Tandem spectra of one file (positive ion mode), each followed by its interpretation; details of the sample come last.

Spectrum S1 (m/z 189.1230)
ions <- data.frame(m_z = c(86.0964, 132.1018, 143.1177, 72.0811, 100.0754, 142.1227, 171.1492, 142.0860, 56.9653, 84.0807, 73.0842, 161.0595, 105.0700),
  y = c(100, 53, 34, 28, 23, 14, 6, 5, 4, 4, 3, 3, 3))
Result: Likely formula C8H16N2O3 ([M+H]+, ion C8H17N2O3+). Likely class: Carboxylic acids and derivatives. RT = 36 s.
Chance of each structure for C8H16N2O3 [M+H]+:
- 15% Gly-Ile, CCC(C)C(NC(=O)CN)C(=O)O
- 12% Gly-Leu, CC(C)CC(NC(=O)CN)C(=O)O
- 73% something else
Annotated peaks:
- 72.0811 = C4H10N+
- 86.0964 = C5H12N+
- 100.0754 = C5H10NO+ (C3H7NO2 lost)
- 132.1018 = C6H14NO2+ (C2H3NO lost)
- 142.0860 = C7H12NO2+ (CH5NO lost)
- 143.1177 = C7H15N2O+ (CH2O2 lost)

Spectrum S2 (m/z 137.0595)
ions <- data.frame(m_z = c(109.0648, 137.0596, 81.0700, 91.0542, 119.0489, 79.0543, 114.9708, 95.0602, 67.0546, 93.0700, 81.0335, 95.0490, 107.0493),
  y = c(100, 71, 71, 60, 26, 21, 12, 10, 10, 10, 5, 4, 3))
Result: Composition C8H9O2+; not identified further. RT = 37 s.
Annotated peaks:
- 67.0546 = C5H7+ (C3H2O2 lost)
- 79.0543 = C6H7+ (C2H2O2 lost)
- 81.0335 = C5H5O+ (C3H4O lost)
- 81.0700 = C6H9+ (C2O2 lost)
- 91.0542 = C7H7+ (CH2O2 lost)
- 93.0700 = C7H9+ (CO2 lost)
- 95.0490 = C6H7O+ (C2H2O lost)
- 109.0648 = C7H9O+ (CO lost)
- 119.0489 = C8H7O+ (H2O lost)
- 137.0596 = C8H9O2+ (precursor)

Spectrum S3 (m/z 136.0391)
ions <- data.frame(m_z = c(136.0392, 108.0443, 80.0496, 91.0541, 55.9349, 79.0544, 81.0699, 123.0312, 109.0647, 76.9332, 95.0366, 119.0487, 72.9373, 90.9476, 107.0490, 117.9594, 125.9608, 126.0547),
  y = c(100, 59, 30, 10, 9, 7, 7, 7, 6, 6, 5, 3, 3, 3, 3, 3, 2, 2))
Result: 5-Aminosalicylic acid, Nc1ccc(O)c(C(=O)O)c1; C7H7NO3, [M+H-H2O]+. No standard was run. Likely class: Benzene and substituted derivatives. RT = 43 s.
Chance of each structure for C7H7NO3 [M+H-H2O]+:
- 90% 5-Aminosalicylic acid, Nc1ccc(O)c(C(=O)O)c1
- 10% something else
Annotated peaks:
- 80.0496 = C5H6N+ (C2O2 lost)
- 108.0443 = C6H6NO+ (CO lost)
- 123.0312 = C6H5NO2+•
- 136.0392 = C7H6NO2+ (precursor)

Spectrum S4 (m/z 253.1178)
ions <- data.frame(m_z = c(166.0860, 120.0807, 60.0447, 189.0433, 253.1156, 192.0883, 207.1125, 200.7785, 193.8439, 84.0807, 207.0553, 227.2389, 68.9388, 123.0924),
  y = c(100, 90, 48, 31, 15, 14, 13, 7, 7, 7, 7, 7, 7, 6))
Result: [M+H]+ of C12H16N2O4: Ser-phe, NC(CO)C(=O)NC(Cc1ccccc1)C(=O)O, or an isomer much like it. Likely class: Carboxylic acids and derivatives. RT = 44 s.
Chance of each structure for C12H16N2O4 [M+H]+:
- 90% Ser-phe, NC(CO)C(=O)NC(Cc1ccccc1)C(=O)O
- 10% something else
Annotated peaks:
- 60.0447 = C2H6NO+
- 84.0807 = C5H10N+
- 120.0807 = C8H10N+
- 123.0924 = C7H11N2+
- 166.0860 = C9H12NO2+ (C3H5NO2 lost)
- 207.1125 = C11H15N2O2+ (CH2O2 lost)
- 253.1156 = C12H17N2O4+ (precursor)

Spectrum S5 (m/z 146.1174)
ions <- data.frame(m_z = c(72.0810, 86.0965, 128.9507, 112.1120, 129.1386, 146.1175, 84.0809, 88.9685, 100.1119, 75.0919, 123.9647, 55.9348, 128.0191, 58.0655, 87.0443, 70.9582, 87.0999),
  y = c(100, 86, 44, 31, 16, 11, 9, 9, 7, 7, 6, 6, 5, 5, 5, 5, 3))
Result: Composition C7H16NO2+; not identified further. RT = 46 s.
Annotated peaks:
- 58.0655 = C3H8N+ (C4H8O2 lost)
- 72.0810 = C4H10N+ (C3H6O2 lost)
- 84.0809 = C5H10N+ (C2H6O2 lost)
- 86.0965 = C5H12N+ (C2H4O2 lost)
- 87.0443 = C4H7O2+ (C3H9N lost)
- 100.1119 = C6H14N+ (CH2O2 lost)
- 146.1175 = C7H16NO2+ (precursor)

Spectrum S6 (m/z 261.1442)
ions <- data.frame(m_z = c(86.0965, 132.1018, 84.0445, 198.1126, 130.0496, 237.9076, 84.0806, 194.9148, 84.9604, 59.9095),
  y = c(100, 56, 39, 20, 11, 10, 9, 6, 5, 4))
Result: C11H20N2O5, seen as [M+H]+. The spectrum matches gamma-Glutamylleucine, C(=O)(O)C(N)CCC(=O)NC(CC(C)C)C(=O)O (MSI level 2). A positional isomer or stereoisomer could give the same spectrum. Class: Organic acids and derivatives / Carboxylic acids and derivatives. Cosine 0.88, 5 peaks. RT = 50 s.
Annotated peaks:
- 84.0445 = C4H6NO+
- 86.0965 = C5H12N+
- 130.0496 = C5H8NO3+
- 132.1018 = C6H14NO2+
- 198.1126 = C10H16NO3+ (CH5NO2 lost)

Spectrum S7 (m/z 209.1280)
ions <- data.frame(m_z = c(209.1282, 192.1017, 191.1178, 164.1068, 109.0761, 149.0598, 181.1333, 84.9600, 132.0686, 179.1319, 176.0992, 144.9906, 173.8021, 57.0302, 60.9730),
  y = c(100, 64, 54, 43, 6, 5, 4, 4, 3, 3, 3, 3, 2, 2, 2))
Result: Composition C11H17N2O2+; not identified further. RT = 53 s.
Annotated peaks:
- 109.0761 = C6H9N2+
- 149.0598 = C9H9O2+ (C2H8N2 lost)
- 164.1068 = C10H14NO+ (CH3NO lost)
- 181.1333 = C10H17N2O+ (CO lost)
- 191.1178 = C11H15N2O+ (H2O lost)
- 192.1017 = C11H14NO2+ (NH3 lost)
- 209.1282 = C11H17N2O2+ (precursor)

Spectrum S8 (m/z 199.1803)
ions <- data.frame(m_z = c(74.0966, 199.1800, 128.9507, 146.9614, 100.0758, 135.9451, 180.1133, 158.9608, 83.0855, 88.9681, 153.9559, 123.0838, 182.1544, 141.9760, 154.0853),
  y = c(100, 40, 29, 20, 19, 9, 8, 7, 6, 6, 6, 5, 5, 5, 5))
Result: Likely formula C11H22N2O ([M+H]+, ion C11H23N2O+). RT = 57 s.
Chance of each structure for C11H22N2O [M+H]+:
- 18% 3-cyclohexyl-1,1-diethylurea, CCN(CC)C(=O)NC1CCCCC1
- 82% something else
Annotated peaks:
- 74.0966 = C4H12N+
- 83.0855 = C6H11+
- 100.0758 = C5H10NO+ (C6H13N lost)
- 182.1544 = C11H20NO+ (NH3 lost)
- 199.1800 = C11H23N2O+ (precursor)

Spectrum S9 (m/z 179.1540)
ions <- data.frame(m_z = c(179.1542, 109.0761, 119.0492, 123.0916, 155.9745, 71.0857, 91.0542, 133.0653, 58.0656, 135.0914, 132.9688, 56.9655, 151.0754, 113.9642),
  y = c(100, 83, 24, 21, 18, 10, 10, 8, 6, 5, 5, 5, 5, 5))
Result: Composition C11H19N2+; not identified further. RT = 69 s.
Annotated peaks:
- 58.0656 = C3H8N+
- 71.0857 = C5H11+
- 91.0542 = C7H7+ (C4H12N2 lost)
- 109.0761 = C6H9N2+ (C5H10 lost)
- 123.0916 = C7H11N2+ (C4H8 lost)
- 135.0914 = C8H11N2+ (C3H8 lost)
- 179.1542 = C11H19N2+ (precursor)

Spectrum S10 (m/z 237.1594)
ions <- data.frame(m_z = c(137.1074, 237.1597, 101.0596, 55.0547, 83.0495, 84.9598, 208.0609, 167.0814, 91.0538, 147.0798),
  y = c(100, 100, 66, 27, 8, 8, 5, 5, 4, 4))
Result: Composition C13H21N2O2+; not identified further. RT = 78 s.
Annotated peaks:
- 55.0547 = C4H7+
- 83.0495 = C5H7O+
- 101.0596 = C5H9O2+
- 137.1074 = C8H13N2+
- 167.0814 = C8H11N2O2+ (C5H10 lost)
- 237.1597 = C13H21N2O2+ (precursor)

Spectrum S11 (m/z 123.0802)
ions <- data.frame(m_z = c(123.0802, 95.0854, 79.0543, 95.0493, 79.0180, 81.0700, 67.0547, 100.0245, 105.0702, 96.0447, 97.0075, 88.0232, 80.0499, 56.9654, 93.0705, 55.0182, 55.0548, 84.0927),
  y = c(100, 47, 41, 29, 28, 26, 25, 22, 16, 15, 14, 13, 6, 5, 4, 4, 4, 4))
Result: Likely formula C8H10O ([M+H]+, ion C8H11O+). RT = 89 s.
Annotated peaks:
- 55.0182 = C3H3O+ (C5H8 lost)
- 55.0548 = C4H7+ (C4H4O lost)
- 67.0547 = C5H7+ (C3H4O lost)
- 79.0180 = C5H3O+ (C3H8 lost)
- 79.0543 = C6H7+ (C2H4O lost)
- 81.0700 = C6H9+ (C2H2O lost)
- 93.0705 = C7H9+ (CH2O lost)
- 95.0493 = C6H7O+ (C2H4 lost)
- 95.0854 = C7H11+ (CO lost)
- 105.0702 = C8H9+ (H2O lost)
- 123.0802 = C8H11O+ (precursor)

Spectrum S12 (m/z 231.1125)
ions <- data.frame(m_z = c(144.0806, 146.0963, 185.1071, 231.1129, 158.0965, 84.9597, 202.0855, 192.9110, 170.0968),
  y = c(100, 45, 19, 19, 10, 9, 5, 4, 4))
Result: Likely formula C13H14N2O2 ([M+H]+, ion C13H15N2O2+). RT = 108 s.
Annotated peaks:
- 144.0806 = C10H10N+ (C3H5NO2 lost)
- 146.0963 = C10H12N+ (C3H3NO2 lost)
- 158.0965 = C11H12N+ (C2H3NO2 lost)
- 185.1071 = C12H13N2+ (CH2O2 lost)
- 202.0855 = C12H12NO2+ (CH3N lost)
- 231.1129 = C13H15N2O2+ (precursor)

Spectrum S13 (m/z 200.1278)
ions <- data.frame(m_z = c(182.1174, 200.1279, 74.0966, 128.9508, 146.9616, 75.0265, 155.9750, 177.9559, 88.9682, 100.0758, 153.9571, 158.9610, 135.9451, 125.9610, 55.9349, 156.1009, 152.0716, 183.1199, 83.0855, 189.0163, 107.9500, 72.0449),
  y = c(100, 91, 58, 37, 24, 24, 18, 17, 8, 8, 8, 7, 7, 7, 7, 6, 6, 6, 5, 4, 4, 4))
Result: Composition C10H18NO3+; not identified further. RT = 108 s.
Annotated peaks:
- 74.0966 = C4H12N+
- 83.0855 = C6H11+
- 100.0758 = C5H10NO+
- 182.1174 = C10H16NO2+ (H2O lost)
- 200.1279 = C10H18NO3+ (precursor)

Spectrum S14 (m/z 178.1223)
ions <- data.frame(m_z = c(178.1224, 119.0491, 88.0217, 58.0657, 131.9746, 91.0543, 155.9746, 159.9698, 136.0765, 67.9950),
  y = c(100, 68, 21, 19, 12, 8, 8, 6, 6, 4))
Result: Composition C11H16NO+; not identified further. RT = 109 s.
Chance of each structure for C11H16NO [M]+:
- 23% trimethyl(phenacyl)azanium, C[N+](C)(C)CC(=O)c1ccccc1
- 18% (3-formylphenyl)methyl-trimethylazanium, C[N+](C)(C)Cc1cccc(C=O)c1
- 17% (2-formylphenyl)methyl-trimethylazanium, C[N+](C)(C)Cc1ccccc1C=O
- 4% (4-formylphenyl)methyl-trimethylazanium, C[N+](C)(C)Cc1ccc(C=O)cc1
- 38% something else
Annotated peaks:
- 58.0657 = C3H8N+
- 91.0543 = C7H7+ (C4H9NO lost)
- 119.0491 = C8H7O+ (C3H9N lost)
- 136.0765 = C8H10NO+ (C3H6 lost)
- 178.1224 = C11H16NO+ (precursor)

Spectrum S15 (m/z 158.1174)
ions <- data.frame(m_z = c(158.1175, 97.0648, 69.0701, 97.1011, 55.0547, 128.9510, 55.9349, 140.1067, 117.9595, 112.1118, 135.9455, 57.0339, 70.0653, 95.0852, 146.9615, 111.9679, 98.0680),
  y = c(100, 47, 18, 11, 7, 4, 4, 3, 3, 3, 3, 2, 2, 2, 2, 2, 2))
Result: Composition C8H16NO2+; not identified further. RT = 120 s.
Annotated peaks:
- 55.0547 = C4H7+
- 57.0339 = C3H5O+
- 69.0701 = C5H9+ (C3H7NO2 lost)
- 70.0653 = C4H8N+ (C4H8O2 lost)
- 95.0852 = C7H11+ (CH5NO2 lost)
- 97.0648 = C6H9O+ (C2H7NO lost)
- 97.1011 = C7H13+ (CH3NO2 lost)
- 112.1118 = C7H14N+ (CH2O2 lost)
- 140.1067 = C8H14NO+ (H2O lost)
- 158.1175 = C8H16NO2+ (precursor)

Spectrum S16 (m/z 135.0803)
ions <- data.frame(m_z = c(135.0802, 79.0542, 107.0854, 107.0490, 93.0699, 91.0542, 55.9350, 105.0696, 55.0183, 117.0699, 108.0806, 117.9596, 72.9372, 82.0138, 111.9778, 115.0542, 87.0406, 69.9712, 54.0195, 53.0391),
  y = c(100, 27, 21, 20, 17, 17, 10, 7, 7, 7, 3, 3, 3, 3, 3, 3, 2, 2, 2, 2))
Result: Composition C9H11O+; not identified further. RT = 123 s.
Annotated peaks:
- 53.0391 = C4H5+ (C5H6O lost)
- 55.0183 = C3H3O+ (C6H8 lost)
- 79.0542 = C6H7+ (C3H4O lost)
- 91.0542 = C7H7+ (C2H4O lost)
- 93.0699 = C7H9+ (C2H2O lost)
- 105.0696 = C8H9+ (CH2O lost)
- 107.0490 = C7H7O+ (C2H4 lost)
- 107.0854 = C8H11+ (CO lost)
- 117.0699 = C9H9+ (H2O lost)
- 135.0802 = C9H11O+ (precursor)

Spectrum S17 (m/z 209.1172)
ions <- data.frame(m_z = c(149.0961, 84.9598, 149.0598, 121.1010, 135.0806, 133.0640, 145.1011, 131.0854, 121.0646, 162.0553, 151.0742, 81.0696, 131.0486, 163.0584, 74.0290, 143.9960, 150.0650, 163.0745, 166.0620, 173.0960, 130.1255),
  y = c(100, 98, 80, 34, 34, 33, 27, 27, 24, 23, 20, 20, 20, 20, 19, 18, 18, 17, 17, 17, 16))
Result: Composition C12H17O3+; not identified further. RT = 125 s.
Chance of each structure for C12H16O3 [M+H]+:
- 33% alpha-Asarone, CC=Cc1cc(OC)c(OC)cc1OC
- 8% COC12OCC3C(C)C(C1=O)C(C)=CC32
- 8% COC12OCC3C(C)C(C)(C=CC31)C2=O
- 5% COC12OCC3(C)CC(C=C(C)C31)C2=O
- 46% something else
Annotated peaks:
- 81.0696 = C6H9+
- 121.0646 = C8H9O+ (C4H8O2 lost)
- 121.1010 = C9H13+ (C3H4O3 lost)
- 131.0486 = C9H7O+ (C3H10O2 lost)
- 131.0854 = C10H11+ (C2H6O3 lost)
- 133.0640 = C9H9O+ (C3H8O2 lost)
- 135.0806 = C9H11O+ (C3H6O2 lost)
- 145.1011 = C11H13+ (CH2O2 + H2O lost)
- 149.0598 = C9H9O2+ (C3H8O lost)
- 149.0961 = C10H13O+ (C2H4O2 lost)
- 163.0745 = C10H11O2+ (C2H6O lost)
- 166.0620 = C9H10O3+•
- 173.0960 = C12H13O+ (2 H2O lost)

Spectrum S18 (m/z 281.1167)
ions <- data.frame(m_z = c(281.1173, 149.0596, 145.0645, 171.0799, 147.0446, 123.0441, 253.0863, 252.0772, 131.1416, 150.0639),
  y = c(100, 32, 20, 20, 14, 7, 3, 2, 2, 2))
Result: Composition C18H17O3+; not identified further. RT = 126 s.
Annotated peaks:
- 123.0441 = C7H7O2+
- 145.0645 = C10H9O+
- 147.0446 = C9H7O2+
- 149.0596 = C9H9O2+
- 171.0799 = C12H11O+
- 253.0863 = C16H13O3+ (C2H4 lost)
- 281.1173 = C18H17O3+ (precursor)

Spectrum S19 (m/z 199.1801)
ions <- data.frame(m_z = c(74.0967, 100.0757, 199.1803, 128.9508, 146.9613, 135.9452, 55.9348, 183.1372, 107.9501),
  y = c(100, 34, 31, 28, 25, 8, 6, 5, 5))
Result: Likely formula C11H22N2O ([M+H]+, ion C11H23N2O+). Likely class: Organic carbonic acids and derivatives. RT = 127 s.
Chance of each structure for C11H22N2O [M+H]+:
- 18% 3-cyclohexyl-1,1-diethylurea, CCN(CC)C(=O)NC1CCCCC1
- 82% something else
Annotated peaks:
- 74.0967 = C4H12N+
- 100.0757 = C5H10NO+ (C6H13N lost)
- 199.1803 = C11H23N2O+ (precursor)

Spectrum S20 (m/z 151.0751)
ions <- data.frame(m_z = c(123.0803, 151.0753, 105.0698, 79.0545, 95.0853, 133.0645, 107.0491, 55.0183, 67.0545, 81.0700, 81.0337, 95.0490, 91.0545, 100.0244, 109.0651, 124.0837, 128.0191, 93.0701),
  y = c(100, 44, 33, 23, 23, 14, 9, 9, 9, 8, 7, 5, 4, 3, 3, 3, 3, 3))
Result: Composition C9H11O2+; not identified further. RT = 127 s.
Annotated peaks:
- 55.0183 = C3H3O+ (C6H8O lost)
- 67.0545 = C5H7+ (C4H4O2 lost)
- 79.0545 = C6H7+ (C3H4O2 lost)
- 81.0337 = C5H5O+ (C4H6O lost)
- 81.0700 = C6H9+ (C3H2O2 lost)
- 95.0490 = C6H7O+ (C3H4O lost)
- 95.0853 = C7H11+ (C2O2 lost)
- 105.0698 = C8H9+ (CH2O2 lost)
- 107.0491 = C7H7O+ (C2H4O lost)
- 123.0803 = C8H11O+ (CO lost)
- 133.0645 = C9H9O+ (H2O lost)
- 151.0753 = C9H11O2+ (precursor)

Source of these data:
Sample origin: Rattus norvegicus
Instrument: Q Exactive
Preparation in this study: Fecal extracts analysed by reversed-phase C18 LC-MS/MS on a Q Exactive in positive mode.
Material: feces
Setting: chronic disruption of rhythms
Treatment: prebiotic diet
Project: ONR Primary - Rat - fecal
